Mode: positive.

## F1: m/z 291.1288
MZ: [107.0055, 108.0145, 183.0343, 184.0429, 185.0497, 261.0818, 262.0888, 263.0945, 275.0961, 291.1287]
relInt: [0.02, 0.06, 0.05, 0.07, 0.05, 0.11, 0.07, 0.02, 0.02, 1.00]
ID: Ethyltriphenylphosphonium, C20H20P, [M]+, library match (level 2). SMILES CC[P+](c1ccccc1)(c1ccccc1)c1ccccc1 Stereochemistry is not determined. Observed at 301 s.
Peak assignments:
  m/z 183.0343 C12H8P+
  m/z 185.0497 C12H10P+
  m/z 261.0818 C18H14P+
  m/z 275.0961 C19H16P+
  m/z 291.1287 C20H20P+ precursor

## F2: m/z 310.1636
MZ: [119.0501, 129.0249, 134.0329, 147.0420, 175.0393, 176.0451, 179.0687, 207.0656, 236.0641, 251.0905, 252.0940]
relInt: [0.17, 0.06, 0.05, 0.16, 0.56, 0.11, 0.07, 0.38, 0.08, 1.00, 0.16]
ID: Level 2: Sinapine | C16H24NO5 | [M]+ | COc1cc(C=CC(=O)OCC[N+](C)(C)C)cc(OC)c1O Isomers are not excluded. (Cinnamic acids and derivatives). Observed at 211 s.
Peak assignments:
  m/z 119.0501 C8H7O+
  m/z 179.0687 C10H11O3+
  m/z 207.0656 C11H11O4+
  m/z 251.0905 C13H15O5+

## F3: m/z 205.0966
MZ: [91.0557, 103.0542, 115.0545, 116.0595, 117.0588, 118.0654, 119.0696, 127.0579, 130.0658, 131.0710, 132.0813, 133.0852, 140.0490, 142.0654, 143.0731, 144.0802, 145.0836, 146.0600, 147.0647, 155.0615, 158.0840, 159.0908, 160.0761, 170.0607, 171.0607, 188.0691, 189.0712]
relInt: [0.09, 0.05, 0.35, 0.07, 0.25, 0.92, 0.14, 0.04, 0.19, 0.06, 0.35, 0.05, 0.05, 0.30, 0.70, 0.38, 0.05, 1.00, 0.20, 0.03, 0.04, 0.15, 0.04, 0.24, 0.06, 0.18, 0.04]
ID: C11H12N2O2, seen as [M+H]+. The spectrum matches Tryptophan, NC(Cc1c[nH]c2ccccc12)C(=O)O (MSI level 2). Isomers are not excluded. Class: Indoles and derivatives. Observed at 163 s.
Peak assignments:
  m/z 91.0557 C7H7+
  m/z 115.0545 C9H7+
  m/z 118.0654 C8H8N+
  m/z 130.0658 C9H8N+ indolylmethyl (quinolinium)
  m/z 132.0813 C9H10N+
  m/z 142.0654 C10H8N+
  m/z 144.0802 C10H10N+
  m/z 146.0600 C9H8NO+
  m/z 159.0908 C10H11N2+ tryptophan immonium
  m/z 170.0607 C11H8NO+
  m/z 188.0691 C11H10NO2+

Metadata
Study organism: Homo sapiens
Mass spectrometer: maXis
Preparation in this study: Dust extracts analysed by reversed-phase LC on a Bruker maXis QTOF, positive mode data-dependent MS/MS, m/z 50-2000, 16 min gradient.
Material: child mattress dust
Health: no asthma
Data set: Mattress Dust
Accession: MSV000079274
